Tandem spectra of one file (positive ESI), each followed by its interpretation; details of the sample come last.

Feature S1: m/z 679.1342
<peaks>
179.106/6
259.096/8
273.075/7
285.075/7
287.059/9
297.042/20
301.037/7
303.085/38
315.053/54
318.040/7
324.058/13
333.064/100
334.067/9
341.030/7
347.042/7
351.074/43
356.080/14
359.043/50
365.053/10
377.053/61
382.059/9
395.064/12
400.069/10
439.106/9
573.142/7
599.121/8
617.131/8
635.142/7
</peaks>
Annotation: Unassigned. Observed at 245 s.

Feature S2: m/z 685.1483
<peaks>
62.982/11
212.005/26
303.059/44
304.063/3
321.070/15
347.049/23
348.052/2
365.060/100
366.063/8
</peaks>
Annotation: Not annotated. Observed at 247 s.

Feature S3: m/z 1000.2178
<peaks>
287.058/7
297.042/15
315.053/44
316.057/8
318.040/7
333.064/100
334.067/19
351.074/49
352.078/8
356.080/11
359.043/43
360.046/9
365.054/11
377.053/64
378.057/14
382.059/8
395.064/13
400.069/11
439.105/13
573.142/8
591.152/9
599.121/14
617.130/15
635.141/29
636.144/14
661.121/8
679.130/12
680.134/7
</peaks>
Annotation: Not annotated. Observed at 247 s.

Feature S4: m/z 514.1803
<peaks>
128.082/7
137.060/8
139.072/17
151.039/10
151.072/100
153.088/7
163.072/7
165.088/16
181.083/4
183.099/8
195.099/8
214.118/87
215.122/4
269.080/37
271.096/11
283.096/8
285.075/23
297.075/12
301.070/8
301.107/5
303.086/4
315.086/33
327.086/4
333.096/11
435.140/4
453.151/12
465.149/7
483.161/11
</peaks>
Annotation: Unassigned. Observed at 248 s.

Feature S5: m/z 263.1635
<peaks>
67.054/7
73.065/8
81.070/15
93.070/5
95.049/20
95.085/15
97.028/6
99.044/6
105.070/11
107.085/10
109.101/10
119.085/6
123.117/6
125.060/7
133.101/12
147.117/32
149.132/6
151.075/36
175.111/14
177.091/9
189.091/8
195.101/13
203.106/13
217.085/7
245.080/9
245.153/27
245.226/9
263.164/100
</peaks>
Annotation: Composition C16H23O3+; not identified further. Estimated probability 1.00. Observed at 248 s.
Peak formulas, by exact mass: m/z 67.054 C5H7+; m/z 73.065 C4H9O+; m/z 81.070 C6H9+; m/z 93.070 C7H9+; m/z 95.049 C6H7O+; m/z 95.085 C7H11+; m/z 97.028 C5H5O2+; m/z 99.044 C5H7O2+; m/z 105.070 C8H9+; m/z 107.085 C8H11+; m/z 109.101 C8H13+; m/z 119.085 C9H11+; m/z 123.117 C9H15+; m/z 125.060 C7H9O2+; m/z 133.101 C10H13+; m/z 147.117 C11H15+; m/z 149.132 C11H17+; m/z 151.075 C9H11O2+; m/z 175.111 C12H15O+; m/z 177.091 C11H13O2+; m/z 189.091 C12H13O2+; m/z 195.101 C11H15O3+; m/z 203.106 C13H15O2+; m/z 245.153 C16H21O2+; m/z 263.164 C16H23O3+ (precursor)
Possible structures for C16H24O4 [M+H-H2O]+ (probability): CC1CCCC=CC2CC(O)CC2C(O)C=CC(=O)O1, p=0.28; none of these, p=0.72

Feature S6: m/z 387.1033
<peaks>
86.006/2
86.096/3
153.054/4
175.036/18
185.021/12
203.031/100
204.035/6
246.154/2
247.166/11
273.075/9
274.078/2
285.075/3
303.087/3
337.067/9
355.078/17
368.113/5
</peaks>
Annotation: No confident match or formula. Observed at 249 s.

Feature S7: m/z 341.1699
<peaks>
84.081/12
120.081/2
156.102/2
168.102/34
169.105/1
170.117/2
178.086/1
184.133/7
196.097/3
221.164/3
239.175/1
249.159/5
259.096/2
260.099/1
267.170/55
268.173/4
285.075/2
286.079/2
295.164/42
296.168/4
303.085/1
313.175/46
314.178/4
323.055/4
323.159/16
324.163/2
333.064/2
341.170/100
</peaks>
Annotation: C16H25N2O6+; most likely C16H24N2O6 as [M+H]+. No structure assigned. Estimated probability 0.87. Observed at 250 s.
Peak formulas, by exact mass: m/z 84.081 C5H10N+; m/z 168.102 C9H14NO2+; m/z 184.133 C10H18NO2+; m/z 196.097 C10H14NO3+; m/z 221.164 C13H21N2O+; m/z 249.159 C14H21N2O2+; m/z 259.096 C15H15O4+; m/z 267.170 C14H23N2O3+; m/z 295.164 C15H23N2O4+; m/z 313.175 C15H25N2O5+; m/z 323.159 C16H23N2O5+; m/z 341.170 C16H25N2O6+ (precursor)

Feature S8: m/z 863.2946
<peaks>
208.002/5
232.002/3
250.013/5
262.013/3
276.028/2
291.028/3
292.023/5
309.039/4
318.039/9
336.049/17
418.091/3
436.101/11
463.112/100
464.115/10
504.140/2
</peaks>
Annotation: Unknown. Observed at 255 s.

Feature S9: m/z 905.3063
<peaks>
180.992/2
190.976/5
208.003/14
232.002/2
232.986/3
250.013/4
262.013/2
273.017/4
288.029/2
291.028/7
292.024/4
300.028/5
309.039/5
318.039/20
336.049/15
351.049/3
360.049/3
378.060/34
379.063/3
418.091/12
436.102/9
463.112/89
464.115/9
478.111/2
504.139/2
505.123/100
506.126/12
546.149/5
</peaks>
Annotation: Unknown. Observed at 256 s.

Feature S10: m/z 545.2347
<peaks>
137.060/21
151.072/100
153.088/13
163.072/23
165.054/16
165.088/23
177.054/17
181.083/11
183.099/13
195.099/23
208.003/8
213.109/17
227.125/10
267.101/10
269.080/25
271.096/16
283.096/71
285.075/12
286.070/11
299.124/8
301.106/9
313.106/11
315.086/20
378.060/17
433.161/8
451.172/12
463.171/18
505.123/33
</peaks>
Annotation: No confident match or formula. Observed at 258 s.

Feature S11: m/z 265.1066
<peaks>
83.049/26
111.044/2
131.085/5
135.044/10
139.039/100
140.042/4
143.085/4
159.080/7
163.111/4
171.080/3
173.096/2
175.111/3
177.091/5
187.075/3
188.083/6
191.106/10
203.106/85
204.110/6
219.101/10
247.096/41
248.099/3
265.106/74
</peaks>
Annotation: Composition C14H17O5+; not identified further. Estimated probability 1.00. Observed at 261 s.
Peak formulas, by exact mass: m/z 83.049 C5H7O+; m/z 131.085 C10H11+; m/z 135.044 C8H7O2+; m/z 139.039 C7H7O3+; m/z 159.080 C11H11O+; m/z 177.091 C11H13O2+; m/z 191.106 C12H15O2+; m/z 203.106 C13H15O2+; m/z 219.101 C13H15O3+; m/z 247.096 C14H15O4+; m/z 265.106 C14H17O5+ (precursor)

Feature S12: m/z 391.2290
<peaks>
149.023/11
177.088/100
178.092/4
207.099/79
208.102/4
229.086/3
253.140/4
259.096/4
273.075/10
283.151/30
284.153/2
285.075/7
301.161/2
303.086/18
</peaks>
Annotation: Putatively Hexa(methoxymethyl)melamine (C15H30N6O6, [M+H]+): COCN(COC)c1nc(N(COC)COC)nc(N(COC)COC)n1. Observed at 262 s.
Peak formulas, by exact mass: m/z 177.088 C7H9N6+; m/z 207.099 C8H11N6O+; m/z 301.161 C11H21N6O4+

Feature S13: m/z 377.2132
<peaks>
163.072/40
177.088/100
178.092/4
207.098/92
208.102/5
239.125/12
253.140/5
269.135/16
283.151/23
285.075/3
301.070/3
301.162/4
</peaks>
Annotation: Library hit: COCN(CO)c1nc(N(COC)COC)nc(N(COC)COC)n1; C14H28N6O6; [M+H]+. Observed at 263 s.
Peak formulas, by exact mass: m/z 163.072 C6H7N6+; m/z 177.088 C7H9N6+; m/z 207.098 C8H11N6O+; m/z 253.140 C9H21N2O6+; m/z 283.151 C11H19N6O3+; m/z 301.162 C11H21N6O4+

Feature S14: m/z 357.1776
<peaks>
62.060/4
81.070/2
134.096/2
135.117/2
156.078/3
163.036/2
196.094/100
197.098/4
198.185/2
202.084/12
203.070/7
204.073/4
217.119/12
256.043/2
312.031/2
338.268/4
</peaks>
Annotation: C18H26N2NaO4+; most likely C18H26N2O4 as [M+Na]+. No structure assigned. Likely class: Carboxylic acids and derivatives. Estimated probability 0.95. Observed at 268 s.
Peak formulas, by exact mass: m/z 62.060 C2H8NO+; m/z 196.094 C8H15NNaO3+; m/z 202.084 C10H13NNaO2+; m/z 203.070 C12H11O3+; m/z 217.119 C12H18NaO2+
Possible structures for C18H26N2O4 [M+Na]+ (probability): Simplicilliumtide H, CCC(C)C(NC(C)=O)C(=O)N(C)C(Cc1ccccc1)C(=O)O, p=0.28; CC(=O)NC(CC(C)C)C(=O)N(C)C(Cc1ccccc1)C(=O)O (in silico), p=0.10; CC(NC(=O)C(C)(C)C)C(=O)N(C)C(Cc1ccccc1)C(=O)O, p=0.06; none of these, p=0.56

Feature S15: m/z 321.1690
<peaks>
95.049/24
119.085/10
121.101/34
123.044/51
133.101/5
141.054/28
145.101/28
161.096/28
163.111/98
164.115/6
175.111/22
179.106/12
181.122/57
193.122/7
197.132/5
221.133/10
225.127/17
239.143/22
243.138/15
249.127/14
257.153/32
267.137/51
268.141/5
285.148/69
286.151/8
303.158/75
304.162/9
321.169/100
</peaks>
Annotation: C18H25O5+; most likely C18H24O5 as [M+H]+. No structure assigned. Estimated probability 0.97. Observed at 270 s.
Peak formulas, by exact mass: m/z 95.049 C6H7O+; m/z 119.085 C9H11+; m/z 123.044 C7H7O2+; m/z 133.101 C10H13+; m/z 141.054 C7H9O3+; m/z 145.101 C11H13+; m/z 161.096 C11H13O+; m/z 163.111 C11H15O+; m/z 175.111 C12H15O+; m/z 179.106 C11H15O2+; m/z 181.122 C11H17O2+; m/z 193.122 C12H17O2+; m/z 197.132 C15H17+; m/z 221.133 C17H17+; m/z 225.127 C16H17O+; m/z 239.143 C17H19O+; m/z 243.138 C16H19O2+; m/z 249.127 C18H17O+; m/z 257.153 C17H21O2+; m/z 267.137 C18H19O2+; m/z 285.148 C18H21O3+; m/z 303.158 C18H23O4+; m/z 321.169 C18H25O5+ (precursor)
Possible structures for C18H24O5 [M+H]+ (probability): CC12CCC3C(CCC4(O)C(O)C(=O)C=CC34O)C1CCC2=O, p=0.04; Tricycloalternarene L, CC(CCC(=O)O)C1=CCC2(C)OC3=C(CC12)C(=O)CCC3O, p=0.03; Tricycloalternarene a, CC(CCC(=O)O)C1=CCC2(C)OC3=C(CC12)C(=O)C(O)CC3, p=0.03; none of these, p=0.90

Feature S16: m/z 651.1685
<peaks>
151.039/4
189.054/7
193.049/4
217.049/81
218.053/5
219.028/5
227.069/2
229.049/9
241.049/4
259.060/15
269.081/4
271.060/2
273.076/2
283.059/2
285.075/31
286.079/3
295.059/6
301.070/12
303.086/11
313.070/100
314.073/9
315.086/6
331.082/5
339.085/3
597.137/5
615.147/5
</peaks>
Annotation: Unknown. Observed at 270 s.

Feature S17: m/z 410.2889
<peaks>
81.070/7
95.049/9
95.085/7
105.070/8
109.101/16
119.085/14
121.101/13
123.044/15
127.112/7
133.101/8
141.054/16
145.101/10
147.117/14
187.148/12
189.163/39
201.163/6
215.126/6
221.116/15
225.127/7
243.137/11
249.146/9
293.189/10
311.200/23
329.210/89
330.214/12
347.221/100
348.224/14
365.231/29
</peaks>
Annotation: C23H40NO5+; most likely C23H36O5 as [M+NH4]+. No structure assigned. Estimated probability 0.96. Observed at 271 s.
Peak formulas, by exact mass: m/z 81.070 C6H9+; m/z 95.049 C6H7O+; m/z 95.085 C7H11+; m/z 105.070 C8H9+; m/z 109.101 C8H13+; m/z 119.085 C9H11+; m/z 123.044 C7H7O2+; m/z 127.112 C8H15O+; m/z 133.101 C10H13+; m/z 141.054 C7H9O3+; m/z 145.101 C11H13+; m/z 147.117 C11H15+; m/z 187.148 C14H19+; m/z 189.163 C14H21+; m/z 201.163 C15H21+; m/z 221.116 C13H17O3+; m/z 225.127 C16H17O+; m/z 293.189 C21H25O+; m/z 311.200 C21H27O2+; m/z 329.210 C21H29O3+; m/z 347.221 C21H31O4+; m/z 365.231 C21H33O5+

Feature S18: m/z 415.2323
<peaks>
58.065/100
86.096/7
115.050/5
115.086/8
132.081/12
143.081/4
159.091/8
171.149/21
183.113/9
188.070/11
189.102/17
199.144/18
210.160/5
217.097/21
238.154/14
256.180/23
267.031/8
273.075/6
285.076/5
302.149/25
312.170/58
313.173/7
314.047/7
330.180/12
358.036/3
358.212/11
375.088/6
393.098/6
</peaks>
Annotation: C22H30N4O4, [M+H]+: Tentoxin or an isomer (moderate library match). CC(C)CC1NC(=O)C(C)N(C)C(=O)CNC(=O)C(=Cc2ccccc2)N(C)C1=O. Observed at 271 s.
Peak formulas, by exact mass: m/z 58.065 C3H8N+; m/z 86.096 C5H12N+; m/z 115.086 C5H11N2O+; m/z 132.081 C9H10N+; m/z 143.081 C6H11N2O2+; m/z 171.149 C9H19N2O+; m/z 188.070 C11H10NO2+; m/z 189.102 C11H13N2O+; m/z 199.144 C10H19N2O2+; m/z 210.160 C11H20N3O+; m/z 217.097 C12H13N2O2+; m/z 238.154 C12H20N3O2+; m/z 256.180 C16H22N3+; m/z 302.149 C16H20N3O3+; m/z 312.170 C18H22N3O2+; m/z 330.180 C18H24N3O3+; m/z 358.212 C20H28N3O3+

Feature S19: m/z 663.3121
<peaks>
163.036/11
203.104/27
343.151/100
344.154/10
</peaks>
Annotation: Composition C36H48NaO10+; not identified further. Estimated probability 0.92. Observed at 272 s.
Peak formulas, by exact mass: m/z 163.036 C7H8NaO3+; m/z 203.104 C11H16NaO2+; m/z 343.151 C18H24NaO5+

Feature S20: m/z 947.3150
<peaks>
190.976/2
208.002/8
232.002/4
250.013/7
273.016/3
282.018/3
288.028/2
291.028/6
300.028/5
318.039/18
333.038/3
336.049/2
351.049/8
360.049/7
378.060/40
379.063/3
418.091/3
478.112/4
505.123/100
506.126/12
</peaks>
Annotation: Unknown. Observed at 272 s.

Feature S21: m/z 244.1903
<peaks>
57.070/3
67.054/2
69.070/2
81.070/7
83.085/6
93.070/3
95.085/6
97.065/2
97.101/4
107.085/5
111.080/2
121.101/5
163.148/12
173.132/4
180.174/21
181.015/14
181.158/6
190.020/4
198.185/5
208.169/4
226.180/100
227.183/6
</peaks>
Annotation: C13H26NO3+; most likely C13H25NO3 as [M+H]+. No structure assigned. Estimated probability 0.98. Observed at 273 s.
Peak formulas, by exact mass: m/z 81.070 C6H9+; m/z 83.085 C6H11+; m/z 95.085 C7H11+; m/z 97.101 C7H13+; m/z 107.085 C8H11+; m/z 163.148 C12H19+; m/z 173.132 C13H17+; m/z 180.174 C12H22N+; m/z 181.158 C12H21O+; m/z 198.185 C12H24NO+; m/z 226.180 C13H24NO2+
Possible structures for C13H25NO3 [M+H]+ (probability): 13-amino-13-oxotridecanoic acid, NC(=O)CCCCCCCCCCCC(=O)O (in silico), p=0.21; none of these, p=0.79

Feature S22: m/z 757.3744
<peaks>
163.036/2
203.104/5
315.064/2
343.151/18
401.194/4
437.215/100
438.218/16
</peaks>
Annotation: Unassigned. Observed at 275 s.

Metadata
Sample origin: Alternaria
Acquired on: Q Exactive
Preparation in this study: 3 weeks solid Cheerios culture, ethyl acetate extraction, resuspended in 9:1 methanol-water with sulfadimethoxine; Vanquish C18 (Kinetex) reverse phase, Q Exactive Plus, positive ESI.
Material: fungal culture extract
Method: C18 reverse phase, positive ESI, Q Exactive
Time: 3 weeks
Extract: ethyl acetate
Dataset: Chemical and Genetic Fungal Diversity
Repository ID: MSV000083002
